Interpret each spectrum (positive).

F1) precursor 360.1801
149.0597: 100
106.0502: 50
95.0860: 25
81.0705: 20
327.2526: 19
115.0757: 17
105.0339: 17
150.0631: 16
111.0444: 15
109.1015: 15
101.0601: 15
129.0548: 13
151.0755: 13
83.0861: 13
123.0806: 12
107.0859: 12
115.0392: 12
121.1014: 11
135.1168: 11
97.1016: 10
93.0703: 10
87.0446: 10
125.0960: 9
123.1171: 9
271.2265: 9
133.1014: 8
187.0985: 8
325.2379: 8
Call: The ion is C20H26NO5+. Estimated probability 0.94. Retention 5.1 min.
Peak formulas, by exact mass: 81.0705: C6H9+ | 83.0861: C6H11+ | 87.0446: C4H7O2+ | 93.0703: C7H9+ | 95.0860: C7H11+ | 97.1016: C7H13+ | 101.0601: C5H9O2+ | 105.0339: C7H5O+ | 107.0859: C8H11+ | 109.1015: C8H13+ | 111.0444: C6H7O2+ | 115.0392: C5H7O3+ | 115.0757: C6H11O2+ | 121.1014: C9H13+ | 123.0806: C8H11O+ | 123.1171: C9H15+ | 125.0960: C8H13O+ | 129.0548: C6H9O3+ | 135.1168: C10H15+ | 149.0597: C9H9O2+ | 151.0755: C9H11O2+

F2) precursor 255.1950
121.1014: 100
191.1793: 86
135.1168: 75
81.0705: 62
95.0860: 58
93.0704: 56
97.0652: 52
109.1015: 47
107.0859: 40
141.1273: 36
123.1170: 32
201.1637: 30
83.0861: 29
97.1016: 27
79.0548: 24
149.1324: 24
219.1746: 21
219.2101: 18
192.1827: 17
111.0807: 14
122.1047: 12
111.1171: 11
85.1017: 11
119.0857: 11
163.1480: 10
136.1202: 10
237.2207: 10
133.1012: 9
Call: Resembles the [M+H-H2O]+ spectrum of Brassylic acid (O=C(O)CCCCCCCCCCCC(=O)O, m/z 227.1642); the precursor differs by +C2H4. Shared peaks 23, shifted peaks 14. That gives C15H27O3+. Probably C2H4 more (chain two carbons longer, or two methyls); the site is not known. Treat the relationship as a lead only. Retention 5.1 min.
Peak formulas, by exact mass: 79.0548: C6H7+ (loss of C9H20O3) | 81.0705: C6H9+ (loss of C9H18O3) | 83.0861: C6H11+ (loss of C9H16O3) | 85.1017: C6H13+ (loss of C9H14O3) | 93.0704: C7H9+ (loss of C8H18O3) | 95.0860: C7H11+ (loss of C8H16O3) | 97.0652: C6H9O+ (loss of C9H18O2) | 97.1016: C7H13+ (loss of C8H14O3) | 107.0859: C8H11+ (loss of C7H16O3) | 109.1015: C8H13+ (loss of C7H14O3) | 111.0807: C7H11O+ (loss of C8H16O2) | 111.1171: C8H15+ (loss of C7H12O3) | 119.0857: C9H11+ (loss of C6H16O3) | 121.1014: C9H13+ (loss of C6H14O3) | 123.1170: C9H15+ (loss of C6H12O3) | 135.1168: C10H15+ (loss of C5H12O3) | 149.1324: C11H17+ (loss of C4H10O3) | 163.1480: C12H19+ (loss of C3H8O3) | 191.1793: C14H23+ (loss of CH2O2 + H2O) | 201.1637: C15H21+ (loss of 3 H2O) | 219.1746: C15H23O+ (loss of 2 H2O)

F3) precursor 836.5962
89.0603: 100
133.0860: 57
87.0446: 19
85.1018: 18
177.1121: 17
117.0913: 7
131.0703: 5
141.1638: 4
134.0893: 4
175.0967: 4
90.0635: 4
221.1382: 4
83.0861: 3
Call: C40H86NO16+; most likely C40H82O16 as [M+NH4]+. No structure assigned. Class: Organooxygen compounds. Estimated probability 0.99. Retention 5.2 min.
Candidates for C40H82O16 [M+NH4]+, with the chance of each: 43% CCCCCCCCCCOCCOCCOCCOCCOCCOCCOCCOCCOCCOCCOCCOCCOCCOCCOCCO | 57% not listed
Peak formulas, by exact mass: 85.1018: C6H13+ | 87.0446: C4H7O2+ | 89.0603: C4H9O2+ | 117.0913: C6H13O2+ | 131.0703: C6H11O3+ | 141.1638: C10H21+ | 177.1121: C8H17O4+

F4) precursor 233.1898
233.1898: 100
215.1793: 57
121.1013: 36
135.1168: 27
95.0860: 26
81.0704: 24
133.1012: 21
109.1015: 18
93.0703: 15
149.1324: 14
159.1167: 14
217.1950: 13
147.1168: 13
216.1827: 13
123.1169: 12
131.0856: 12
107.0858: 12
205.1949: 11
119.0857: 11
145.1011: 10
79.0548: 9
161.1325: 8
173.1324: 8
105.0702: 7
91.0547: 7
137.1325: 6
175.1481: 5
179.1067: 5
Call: The ion is C16H25O+. Estimated probability 1.00. Retention 5.3 min.
Peak formulas, by exact mass: 79.0548: C6H7+ (loss of C10H18O) | 81.0704: C6H9+ (loss of C10H16O) | 91.0547: C7H7+ (loss of C9H18O) | 93.0703: C7H9+ (loss of C9H16O) | 95.0860: C7H11+ (loss of C9H14O) | 105.0702: C8H9+ (loss of C8H16O) | 107.0858: C8H11+ (loss of C8H14O) | 109.1015: C8H13+ (loss of C8H12O) | 119.0857: C9H11+ (loss of C7H14O) | 121.1013: C9H13+ (loss of C7H12O) | 123.1169: C9H15+ (loss of C7H10O) | 131.0856: C10H11+ (loss of C6H14O) | 135.1168: C10H15+ (loss of C6H10O) | 137.1325: C10H17+ (loss of C6H8O) | 145.1011: C11H13+ (loss of C5H12O) | 147.1168: C11H15+ (loss of C5H10O) | 149.1324: C11H17+ (loss of C5H8O) | 159.1167: C12H15+ (loss of C4H10O) | 161.1325: C12H17+ (loss of C4H8O) | 173.1324: C13H17+ (loss of C3H8O) | 175.1481: C13H19+ (loss of C3H6O) | 205.1949: C15H25+ (loss of CO) | 215.1793: C16H23+ (loss of H2O) | 233.1898: C16H25O+ (precursor)

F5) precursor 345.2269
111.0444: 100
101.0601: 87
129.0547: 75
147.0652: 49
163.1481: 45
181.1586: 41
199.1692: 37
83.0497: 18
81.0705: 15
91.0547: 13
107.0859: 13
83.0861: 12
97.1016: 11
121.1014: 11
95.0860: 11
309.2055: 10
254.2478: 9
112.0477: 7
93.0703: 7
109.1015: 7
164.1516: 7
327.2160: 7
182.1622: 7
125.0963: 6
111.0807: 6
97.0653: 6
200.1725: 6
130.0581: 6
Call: C18H33O6+; most likely C18H32O6 as [M+H]+. No structure assigned. Estimated probability 0.99. Retention 4.9 min.
Candidates for C18H32O6 [M+H]+, with the chance of each: 12% O=C(O)CCCCCCCCCCCOC(=O)CCCCC(=O)O (in silico) | 88% not listed
Peak formulas, by exact mass: 81.0705: C6H9+ | 83.0497: C5H7O+ | 83.0861: C6H11+ | 91.0547: C7H7+ | 93.0703: C7H9+ | 95.0860: C7H11+ | 97.0653: C6H9O+ | 97.1016: C7H13+ | 101.0601: C5H9O2+ | 107.0859: C8H11+ | 109.1015: C8H13+ | 111.0444: C6H7O2+ | 111.0807: C7H11O+ | 121.1014: C9H13+ | 125.0963: C8H13O+ | 129.0547: C6H9O3+ | 147.0652: C6H11O4+ (loss of C12H22O2) | 163.1481: C12H19+ (loss of C6H14O6) | 181.1586: C12H21O+ (loss of C6H12O5) | 199.1692: C12H23O2+ (loss of C6H10O4) | 309.2055: C18H29O4+ (loss of 2 H2O) | 327.2160: C18H31O5+ (loss of H2O)

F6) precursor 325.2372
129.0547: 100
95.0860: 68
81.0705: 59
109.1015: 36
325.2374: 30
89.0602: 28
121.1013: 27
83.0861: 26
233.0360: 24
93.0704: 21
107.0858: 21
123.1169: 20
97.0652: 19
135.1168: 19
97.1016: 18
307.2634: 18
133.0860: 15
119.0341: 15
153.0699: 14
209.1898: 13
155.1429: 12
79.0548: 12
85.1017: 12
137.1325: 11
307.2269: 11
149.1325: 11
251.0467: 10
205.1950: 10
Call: The ion is C19H33O4+. Estimated probability 0.99. Retention 5.2 min.
Peak formulas, by exact mass: 79.0548: C6H7+ | 81.0705: C6H9+ | 83.0861: C6H11+ | 85.1017: C6H13+ | 93.0704: C7H9+ | 95.0860: C7H11+ | 97.0652: C6H9O+ | 97.1016: C7H13+ | 107.0858: C8H11+ | 109.1015: C8H13+ | 119.0341: C4H7O4+ | 121.1013: C9H13+ | 123.1169: C9H15+ | 129.0547: C6H9O3+ (loss of C13H24O) | 135.1168: C10H15+ (loss of C9H18O4) | 137.1325: C10H17+ (loss of C9H16O4) | 149.1325: C11H17+ (loss of C8H16O4) | 153.0699: C12H9+ (loss of C7H24O4) | 155.1429: C10H19O+ (loss of C9H14O3) | 205.1950: C15H25+ (loss of C4H8O4) | 209.1898: C14H25O+ (loss of C5H8O3) | 307.2269: C19H31O3+ (loss of H2O) | 325.2374: C19H33O4+ (precursor)

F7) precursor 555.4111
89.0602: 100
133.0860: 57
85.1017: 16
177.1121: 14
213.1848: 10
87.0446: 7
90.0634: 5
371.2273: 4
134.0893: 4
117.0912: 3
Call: C28H59O10+; most likely C28H58O10 as [M+H]+. No structure assigned. Class: Organooxygen compounds. Estimated probability 0.98. Retention 5.2 min.
Candidates for C28H58O10 [M+H]+, with the chance of each: 47% CCCCCCCCCCOCCOCCOCCOCCOCCOCCOCCOCCOCCO | 5% CC(C)CCCCCCCOCCOCCOCCOCCOCCOCCOCCOCCOCCO | 3% CCCCCCC(CCC)OCCOCCOCCOCCOCCOCCOCCOCCOCCO | 45% not listed
Peak formulas, by exact mass: 85.1017: C6H13+ | 87.0446: C4H7O2+ | 89.0602: C4H9O2+ | 177.1121: C8H17O4+ | 213.1848: C13H25O2+ | 371.2273: C16H35O9+ (loss of C12H24O)

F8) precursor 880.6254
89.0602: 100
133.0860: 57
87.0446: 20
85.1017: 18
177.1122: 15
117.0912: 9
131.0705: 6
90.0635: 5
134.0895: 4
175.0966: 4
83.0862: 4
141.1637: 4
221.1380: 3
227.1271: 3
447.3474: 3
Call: C42H90NO17+; most likely C42H86O17 as [M+NH4]+. No structure assigned. Class: Organooxygen compounds. Estimated probability 0.93. Retention 5.2 min.
Candidates for C42H86O17 [M+NH4]+, with the chance of each: 30% CCCCCCCCCCOCCOCCOCCOCCOCCOCCOCCOCCOCCOCCOCCOCCOCCOCCOCCOCCO | 70% not listed
Peak formulas, by exact mass: 85.1017: C6H13+ | 87.0446: C4H7O2+ | 89.0602: C4H9O2+ | 117.0912: C6H13O2+ | 131.0705: C6H11O3+ | 177.1122: C8H17O4+

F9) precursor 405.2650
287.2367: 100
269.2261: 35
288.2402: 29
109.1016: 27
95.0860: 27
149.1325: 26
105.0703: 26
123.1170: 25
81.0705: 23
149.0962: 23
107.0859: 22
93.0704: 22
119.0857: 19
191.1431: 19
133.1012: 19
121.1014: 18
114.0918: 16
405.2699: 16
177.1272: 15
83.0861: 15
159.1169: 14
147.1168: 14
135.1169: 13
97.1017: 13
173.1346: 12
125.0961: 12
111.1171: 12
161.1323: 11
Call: C24H37O5+; most likely C24H36O5 as [M+H]+. No structure assigned. Estimated probability 0.95. Retention 4.8 min.
Peak formulas, by exact mass: 81.0705: C6H9+ | 83.0861: C6H11+ | 93.0704: C7H9+ | 95.0860: C7H11+ | 97.1017: C7H13+ | 105.0703: C8H9+ | 107.0859: C8H11+ | 109.1016: C8H13+ | 111.1171: C8H15+ | 119.0857: C9H11+ | 121.1014: C9H13+ | 123.1170: C9H15+ | 125.0961: C8H13O+ | 135.1169: C10H15+ | 147.1168: C11H15+ | 149.0962: C10H13O+ | 149.1325: C11H17+ | 159.1169: C12H15+ | 161.1323: C12H17+ | 177.1272: C12H17O+ | 191.1431: C13H19O+ | 269.2261: C20H29+ (loss of C4H8O5) | 287.2367: C20H31O+ (loss of C4H6O4)

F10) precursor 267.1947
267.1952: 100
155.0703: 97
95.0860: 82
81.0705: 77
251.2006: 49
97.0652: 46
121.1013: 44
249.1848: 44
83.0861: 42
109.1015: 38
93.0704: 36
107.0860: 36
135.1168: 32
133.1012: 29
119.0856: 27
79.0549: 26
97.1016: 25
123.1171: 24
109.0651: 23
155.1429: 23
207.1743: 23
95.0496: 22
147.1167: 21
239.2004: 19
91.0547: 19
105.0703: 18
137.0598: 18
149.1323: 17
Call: The ion is C16H27O3+. Estimated probability 0.99. Retention 5.0 min.
Peak formulas, by exact mass: 79.0549: C6H7+ (loss of C10H20O3) | 81.0705: C6H9+ (loss of C10H18O3) | 83.0861: C6H11+ (loss of C10H16O3) | 91.0547: C7H7+ (loss of C9H20O3) | 93.0704: C7H9+ (loss of C9H18O3) | 95.0496: C6H7O+ (loss of C10H20O2) | 95.0860: C7H11+ (loss of C9H16O3) | 97.0652: C6H9O+ (loss of C10H18O2) | 97.1016: C7H13+ (loss of C9H14O3) | 105.0703: C8H9+ (loss of C8H18O3) | 107.0860: C8H11+ (loss of C8H16O3) | 109.0651: C7H9O+ (loss of C9H18O2) | 109.1015: C8H13+ (loss of C8H14O3) | 119.0856: C9H11+ (loss of C7H16O3) | 121.1013: C9H13+ (loss of C7H14O3) | 123.1171: C9H15+ (loss of C7H12O3) | 135.1168: C10H15+ (loss of C6H12O3) | 137.0598: C8H9O2+ (loss of C8H18O) | 147.1167: C11H15+ (loss of C5H12O3) | 149.1323: C11H17+ (loss of C5H10O3) | 155.0703: C8H11O3+ (loss of C8H16) | 155.1429: C10H19O+ (loss of C6H8O2) | 207.1743: C14H23O+ (loss of C2H4O2) | 239.2004: C15H27O2+ (loss of CO) | 249.1848: C16H25O2+ (loss of H2O) | 267.1952: C16H27O3+ (precursor)

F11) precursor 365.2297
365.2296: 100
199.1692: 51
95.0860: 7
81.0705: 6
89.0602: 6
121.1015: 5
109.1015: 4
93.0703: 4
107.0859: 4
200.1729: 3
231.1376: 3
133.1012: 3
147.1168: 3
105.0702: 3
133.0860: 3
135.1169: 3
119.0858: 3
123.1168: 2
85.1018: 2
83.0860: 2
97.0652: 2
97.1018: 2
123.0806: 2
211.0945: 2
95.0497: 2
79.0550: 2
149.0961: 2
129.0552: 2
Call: The ion is C19H34NaO5+. Another ion of the same compound would help confirm this. Estimated probability 0.92. Retention 5.1 min.
Peak formulas, by exact mass: 79.0550: C6H7+ | 81.0705: C6H9+ | 83.0860: C6H11+ | 85.1018: C6H13+ | 93.0703: C7H9+ | 95.0497: C6H7O+ | 95.0860: C7H11+ | 97.0652: C6H9O+ | 97.1018: C7H13+ | 105.0702: C8H9+ | 107.0859: C8H11+ | 109.1015: C8H13+ | 119.0858: C9H11+ | 121.1015: C9H13+ | 123.0806: C8H11O+ | 123.1168: C9H15+ | 129.0552: C6H9O3+ | 135.1169: C10H15+ | 147.1168: C11H15+ | 149.0961: C10H13O+ | 199.1692: C12H23O2+ (loss of C7H11NaO3) | 211.0945: C9H16NaO4+ (loss of C10H18O) | 365.2296: C19H34NaO5+ (precursor)

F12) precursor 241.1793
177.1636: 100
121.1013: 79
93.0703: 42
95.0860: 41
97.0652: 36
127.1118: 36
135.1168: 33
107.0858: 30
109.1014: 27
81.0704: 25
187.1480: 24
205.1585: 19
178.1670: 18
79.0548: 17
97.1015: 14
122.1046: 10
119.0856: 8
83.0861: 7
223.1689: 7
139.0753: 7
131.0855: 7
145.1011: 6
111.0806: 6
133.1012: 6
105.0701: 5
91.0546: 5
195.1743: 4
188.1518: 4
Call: The ion is C14H25O3+. Estimated probability 0.99. Retention 4.9 min.
Peak formulas, by exact mass: 79.0548: C6H7+ (loss of C8H18O3) | 81.0704: C6H9+ (loss of C8H16O3) | 83.0861: C6H11+ (loss of C8H14O3) | 91.0546: C7H7+ (loss of C7H18O3) | 93.0703: C7H9+ (loss of C7H16O3) | 95.0860: C7H11+ (loss of C7H14O3) | 97.0652: C6H9O+ (loss of C8H16O2) | 97.1015: C7H13+ (loss of C7H12O3) | 105.0701: C8H9+ (loss of C6H16O3) | 107.0858: C8H11+ (loss of C6H14O3) | 109.1014: C8H13+ (loss of C6H12O3) | 111.0806: C7H11O+ (loss of C7H14O2) | 119.0856: C9H11+ (loss of C5H14O3) | 121.1013: C9H13+ (loss of C5H12O3) | 127.1118: C8H15O+ (loss of C6H10O2) | 131.0855: C10H11+ (loss of C4H14O3) | 135.1168: C10H15+ (loss of C4H10O3) | 139.0753: C8H11O2+ (loss of C6H14O) | 145.1011: C11H13+ (loss of C3H12O3) | 177.1636: C13H21+ (loss of CH2O2 + H2O) | 187.1480: C14H19+ (loss of 3 H2O) | 195.1743: C13H23O+ (loss of CH2O2) | 205.1585: C14H21O+ (loss of 2 H2O) | 223.1689: C14H23O2+ (loss of H2O)

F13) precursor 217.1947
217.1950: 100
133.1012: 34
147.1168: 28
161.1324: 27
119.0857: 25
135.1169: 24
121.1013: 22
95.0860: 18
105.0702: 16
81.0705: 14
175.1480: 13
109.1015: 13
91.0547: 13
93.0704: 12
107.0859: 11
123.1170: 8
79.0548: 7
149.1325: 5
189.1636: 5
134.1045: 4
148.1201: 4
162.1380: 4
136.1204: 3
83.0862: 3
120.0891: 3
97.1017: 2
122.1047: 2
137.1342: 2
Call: The ion is C16H25+. Estimated probability 1.00. Retention 5.2 min.
Peak formulas, by exact mass: 79.0548: C6H7+ (loss of C10H18) | 81.0705: C6H9+ (loss of C10H16) | 83.0862: C6H11+ (loss of C10H14) | 91.0547: C7H7+ (loss of C9H18) | 93.0704: C7H9+ (loss of C9H16) | 95.0860: C7H11+ (loss of C9H14) | 97.1017: C7H13+ (loss of C9H12) | 105.0702: C8H9+ (loss of C8H16) | 107.0859: C8H11+ (loss of C8H14) | 109.1015: C8H13+ (loss of C8H12) | 119.0857: C9H11+ (loss of C7H14) | 121.1013: C9H13+ (loss of C7H12) | 123.1170: C9H15+ (loss of C7H10) | 135.1169: C10H15+ (loss of C6H10) | 147.1168: C11H15+ (loss of C5H10) | 149.1325: C11H17+ (loss of C5H8) | 161.1324: C12H17+ (loss of C4H8) | 175.1480: C13H19+ (loss of C3H6) | 189.1636: C14H21+ (loss of C2H4) | 217.1950: C16H25+ (precursor)

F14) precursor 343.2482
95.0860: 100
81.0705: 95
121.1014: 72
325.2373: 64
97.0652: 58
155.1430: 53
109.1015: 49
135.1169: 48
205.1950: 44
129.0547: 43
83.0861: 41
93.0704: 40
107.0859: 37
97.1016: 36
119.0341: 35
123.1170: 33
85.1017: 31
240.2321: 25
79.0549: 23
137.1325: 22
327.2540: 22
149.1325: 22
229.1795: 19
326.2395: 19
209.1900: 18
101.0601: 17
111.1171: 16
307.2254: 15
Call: C19H35O5+; most likely C19H34O5 as [M+H]+. No structure assigned. Estimated probability 0.73. Retention 5.1 min.
Peak formulas, by exact mass: 79.0549: C6H7+ | 81.0705: C6H9+ | 83.0861: C6H11+ | 85.1017: C6H13+ | 93.0704: C7H9+ | 95.0860: C7H11+ | 97.0652: C6H9O+ | 97.1016: C7H13+ | 101.0601: C5H9O2+ | 107.0859: C8H11+ | 109.1015: C8H13+ | 111.1171: C8H15+ | 119.0341: C4H7O4+ | 121.1014: C9H13+ | 123.1170: C9H15+ | 129.0547: C6H9O3+ | 135.1169: C10H15+ | 137.1325: C10H17+ | 149.1325: C11H17+ (loss of C8H18O5) | 155.1430: C10H19O+ (loss of C9H16O4) | 205.1950: C15H25+ (loss of C4H10O5) | 209.1900: C14H25O+ (loss of C5H10O4) | 229.1795: C13H25O3+ (loss of C6H10O2) | 325.2373: C19H33O4+ (loss of H2O)

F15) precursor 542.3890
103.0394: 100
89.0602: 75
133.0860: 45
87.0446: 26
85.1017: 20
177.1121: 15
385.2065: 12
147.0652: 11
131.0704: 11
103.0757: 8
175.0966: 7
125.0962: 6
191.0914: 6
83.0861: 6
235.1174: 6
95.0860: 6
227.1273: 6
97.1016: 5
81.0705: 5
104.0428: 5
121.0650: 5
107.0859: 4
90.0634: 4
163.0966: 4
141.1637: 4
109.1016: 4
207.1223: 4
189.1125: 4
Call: C26H56NO10+; most likely C26H52O10 as [M+NH4]+. No structure assigned. Estimated probability 0.94. Retention 5.2 min.
Peak formulas, by exact mass: 81.0705: C6H9+ | 83.0861: C6H11+ | 85.1017: C6H13+ | 87.0446: C4H7O2+ | 89.0602: C4H9O2+ | 95.0860: C7H11+ | 97.1016: C7H13+ | 103.0394: C4H7O3+ | 103.0757: C5H11O2+ | 107.0859: C8H11+ | 121.0650: C8H9O+ | 125.0962: C8H13O+ | 131.0704: C6H11O3+ | 147.0652: C6H11O4+ | 175.0966: C8H15O4+ | 177.1121: C8H17O4+ | 191.0914: C8H15O5+ | 227.1273: C12H19O4+ | 235.1174: C10H19O6+ | 385.2065: C16H33O10+ (loss of C10H23N)

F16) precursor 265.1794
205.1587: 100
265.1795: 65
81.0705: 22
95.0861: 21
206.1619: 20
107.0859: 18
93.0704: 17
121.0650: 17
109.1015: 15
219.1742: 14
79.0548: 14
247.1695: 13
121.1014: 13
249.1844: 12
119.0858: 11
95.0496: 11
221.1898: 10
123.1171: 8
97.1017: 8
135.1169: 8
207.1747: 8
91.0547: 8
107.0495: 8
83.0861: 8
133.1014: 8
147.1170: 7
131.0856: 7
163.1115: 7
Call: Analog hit: 2-(6-hydroxy-6-methyloctyl)-2H-furan-5-one | CCC(C)(O)CCCCCC1C=CC(=O)O1 | [M+H-H2O]+ | delta +56.0262 | +C3H4O. (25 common, 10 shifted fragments) Ion formula C16H25O3+. The formula is firmer than the structure. Retention 4.9 min.
Peak formulas, by exact mass: 79.0548: C6H7+ (loss of C10H18O3) | 81.0705: C6H9+ (loss of C10H16O3) | 83.0861: C6H11+ (loss of C10H14O3) | 91.0547: C7H7+ (loss of C9H18O3) | 93.0704: C7H9+ (loss of C9H16O3) | 95.0496: C6H7O+ (loss of C10H18O2) | 95.0861: C7H11+ (loss of C9H14O3) | 97.1017: C7H13+ (loss of C9H12O3) | 107.0495: C7H7O+ (loss of C9H18O2) | 107.0859: C8H11+ (loss of C8H14O3) | 109.1015: C8H13+ (loss of C8H12O3) | 119.0858: C9H11+ (loss of C7H14O3) | 121.0650: C8H9O+ (loss of C8H16O2) | 121.1014: C9H13+ (loss of C7H12O3) | 123.1171: C9H15+ (loss of C7H10O3) | 131.0856: C10H11+ (loss of C6H14O3) | 135.1169: C10H15+ (loss of C6H10O3) | 147.1170: C11H15+ (loss of C5H10O3) | 163.1115: C11H15O+ (loss of C5H10O2) | 205.1587: C14H21O+ (loss of C2H4O2) | 219.1742: C15H23O+ (loss of CH2O2) | 247.1695: C16H23O2+ (loss of H2O) | 265.1795: C16H25O3+ (precursor)

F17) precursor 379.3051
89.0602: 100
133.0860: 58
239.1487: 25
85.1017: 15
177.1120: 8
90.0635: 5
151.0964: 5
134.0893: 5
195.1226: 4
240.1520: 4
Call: C20H43O6+; most likely C20H42O6 as [M+H]+. No structure assigned. Class: Organooxygen compounds. Estimated probability 0.98. Retention 5.2 min.
Candidates for C20H42O6 [M+H]+, with the chance of each: 43% 2-[2-[2-[2-(2-decoxyethoxy)ethoxy]ethoxy]ethoxy]ethanol, CCCCCCCCCCOCCOCCOCCOCCOCCO | 17% CCCCCCCCC(C)OCCOCCOCCOCCOCCO | 4% CCCCCCC(C)CCOCCOCCOCCOCCOCCO | 36% not listed
Peak formulas, by exact mass: 85.1017: C6H13+ | 89.0602: C4H9O2+ | 151.0964: C6H15O4+ | 177.1120: C8H17O4+ | 195.1226: C8H19O5+ (loss of C12H24O) | 239.1487: C10H23O6+ (loss of C10H20)

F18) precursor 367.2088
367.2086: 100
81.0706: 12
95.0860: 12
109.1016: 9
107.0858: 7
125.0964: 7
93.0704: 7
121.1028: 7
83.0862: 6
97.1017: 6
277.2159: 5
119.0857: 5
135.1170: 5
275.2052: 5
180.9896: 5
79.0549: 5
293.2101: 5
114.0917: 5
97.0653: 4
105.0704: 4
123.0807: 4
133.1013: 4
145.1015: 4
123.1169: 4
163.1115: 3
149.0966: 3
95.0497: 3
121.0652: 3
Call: C18H32NaO6+; most likely C18H32O6 as [M+Na]+. No structure assigned. Another ion of the same compound would help confirm this. Estimated probability 0.92. Retention 4.9 min.
Peak formulas, by exact mass: 79.0549: C6H7+ | 81.0706: C6H9+ | 83.0862: C6H11+ | 93.0704: C7H9+ | 95.0497: C6H7O+ | 95.0860: C7H11+ | 97.0653: C6H9O+ | 97.1017: C7H13+ | 105.0704: C8H9+ | 107.0858: C8H11+ | 109.1016: C8H13+ | 119.0857: C9H11+ | 121.0652: C8H9O+ | 123.0807: C8H11O+ | 123.1169: C9H15+ | 125.0964: C8H13O+ | 135.1170: C10H15+ | 145.1015: C11H13+ | 149.0966: C10H13O+ | 163.1115: C11H15O+ | 293.2101: C16H30NaO3+ (loss of C2H2O3) | 367.2086: C18H32NaO6+ (precursor)

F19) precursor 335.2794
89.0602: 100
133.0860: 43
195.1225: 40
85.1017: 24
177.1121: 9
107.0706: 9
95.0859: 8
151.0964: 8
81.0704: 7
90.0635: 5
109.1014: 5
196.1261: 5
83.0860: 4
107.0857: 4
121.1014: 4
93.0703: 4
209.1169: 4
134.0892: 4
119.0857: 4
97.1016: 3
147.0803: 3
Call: C18H39O5+; most likely C18H38O5 as [M+H]+. No structure assigned. Class: Organooxygen compounds. Estimated probability 0.97. Retention 5.3 min.
Candidates for C18H38O5 [M+H]+, with the chance of each: 30% 2-[2-[2-(2-decoxyethoxy)ethoxy]ethoxy]ethanol, CCCCCCCCCCOCCOCCOCCOCCO | 7% 2-[2-[2-[2-(3-methylnonoxy)ethoxy]ethoxy]ethoxy]ethanol, CCCCCCC(C)CCOCCOCCOCCOCCO | 6% 2-[2-[2-[2-(8-methylnonoxy)ethoxy]ethoxy]ethoxy]ethanol, CC(C)CCCCCCCOCCOCCOCCOCCO | 3% 2-[2-[2-[2-(7-methylnonoxy)ethoxy]ethoxy]ethoxy]ethanol, CCC(C)CCCCCCOCCOCCOCCOCCO | 54% not listed
Peak formulas, by exact mass: 81.0704: C6H9+ | 83.0860: C6H11+ | 85.1017: C6H13+ | 95.0859: C7H11+ | 107.0706: C4H11O3+ | 107.0857: C8H11+ | 109.1014: C8H13+ | 151.0964: C6H15O4+ (loss of C12H24O) | 195.1225: C8H19O5+ (loss of C10H20)

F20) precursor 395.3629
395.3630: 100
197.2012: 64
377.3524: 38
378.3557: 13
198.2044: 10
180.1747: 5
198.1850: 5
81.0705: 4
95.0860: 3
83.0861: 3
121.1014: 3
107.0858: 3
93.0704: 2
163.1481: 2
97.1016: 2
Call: The ion is C24H47N2O2+. Estimated probability 0.96. Retention 5.0 min.
Peak formulas, by exact mass: 81.0705: C6H9+ | 83.0861: C6H11+ | 95.0860: C7H11+ | 180.1747: C12H22N+ | 197.2012: C12H25N2+ (loss of C12H22O2) | 198.1850: C12H24NO+ (loss of C12H23NO) | 377.3524: C24H45N2O+ (loss of H2O) | 395.3630: C24H47N2O2+ (precursor)

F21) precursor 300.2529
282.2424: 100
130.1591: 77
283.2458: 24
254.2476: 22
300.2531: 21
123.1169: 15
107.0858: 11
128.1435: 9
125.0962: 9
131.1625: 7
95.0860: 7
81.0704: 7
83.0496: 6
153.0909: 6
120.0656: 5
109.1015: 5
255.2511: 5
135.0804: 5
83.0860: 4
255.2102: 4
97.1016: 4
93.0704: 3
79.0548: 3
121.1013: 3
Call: C17H34NO3+; most likely C17H33NO3 as [M+H]+. No structure assigned. Class: Fatty Acyls. Estimated probability 0.94. Retention 4.9 min.
Candidates for C17H33NO3 [M+H]+, with the chance of each: 30% 9-(octylamino)-9-oxononanoic acid, CCCCCCCCNC(=O)CCCCCCCC(=O)O | 9% CCCCN(CCCC)C(=O)CCCCCCCC(=O)O (in silico) | 61% not listed
Peak formulas, by exact mass: 81.0704: C6H9+ | 83.0496: C5H7O+ | 83.0860: C6H11+ | 95.0860: C7H11+ | 107.0858: C8H11+ (loss of C9H23NO3) | 109.1015: C8H13+ (loss of C9H21NO3) | 120.0656: C4H10NO3+ (loss of C13H24) | 123.1169: C9H15+ (loss of C8H19NO3) | 125.0962: C8H13O+ (loss of C9H21NO2) | 128.1435: C8H18N+ (loss of C9H16O3) | 130.1591: C8H20N+ (loss of C9H14O3) | 135.0804: C9H11O+ (loss of C8H23NO2) | 153.0909: C9H13O2+ (loss of C8H21NO) | 254.2476: C16H32NO+ (loss of CH2O2) | 282.2424: C17H32NO2+ (loss of H2O) | 300.2531: C17H34NO3+ (precursor)

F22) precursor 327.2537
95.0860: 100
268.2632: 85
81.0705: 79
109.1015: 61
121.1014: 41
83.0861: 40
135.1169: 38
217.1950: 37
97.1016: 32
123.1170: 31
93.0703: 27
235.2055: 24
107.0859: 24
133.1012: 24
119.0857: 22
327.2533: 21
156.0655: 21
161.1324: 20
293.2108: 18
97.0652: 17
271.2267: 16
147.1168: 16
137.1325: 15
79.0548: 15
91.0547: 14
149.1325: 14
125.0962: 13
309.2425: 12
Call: The ion is C19H35O4+. Estimated probability 0.99. Retention 5.0 min.
Peak formulas, by exact mass: 79.0548: C6H7+ | 81.0705: C6H9+ | 83.0861: C6H11+ | 91.0547: C7H7+ | 93.0703: C7H9+ | 95.0860: C7H11+ | 97.0652: C6H9O+ | 97.1016: C7H13+ | 107.0859: C8H11+ | 109.1015: C8H13+ | 119.0857: C9H11+ | 121.1014: C9H13+ | 123.1170: C9H15+ | 125.0962: C8H13O+ | 135.1169: C10H15+ (loss of C9H20O4) | 137.1325: C10H17+ (loss of C9H18O4) | 147.1168: C11H15+ (loss of C8H20O4) | 149.1325: C11H17+ (loss of C8H18O4) | 161.1324: C12H17+ (loss of C7H18O4) | 217.1950: C16H25+ (loss of C3H10O4) | 235.2055: C16H27O+ (loss of C3H8O3) | 271.2267: C16H31O3+ (loss of C3H4O) | 293.2108: C18H29O3+ (loss of CH6O) | 309.2425: C19H33O3+ (loss of H2O) | 327.2533: C19H35O4+ (precursor)

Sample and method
Source given for the study: environmental samples
MS platform: Q Exactive
Preparation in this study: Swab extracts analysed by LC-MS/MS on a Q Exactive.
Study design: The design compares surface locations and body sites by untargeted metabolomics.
This injection: material: car surface swab
Project: MS Human habitat Group 3
MassIVE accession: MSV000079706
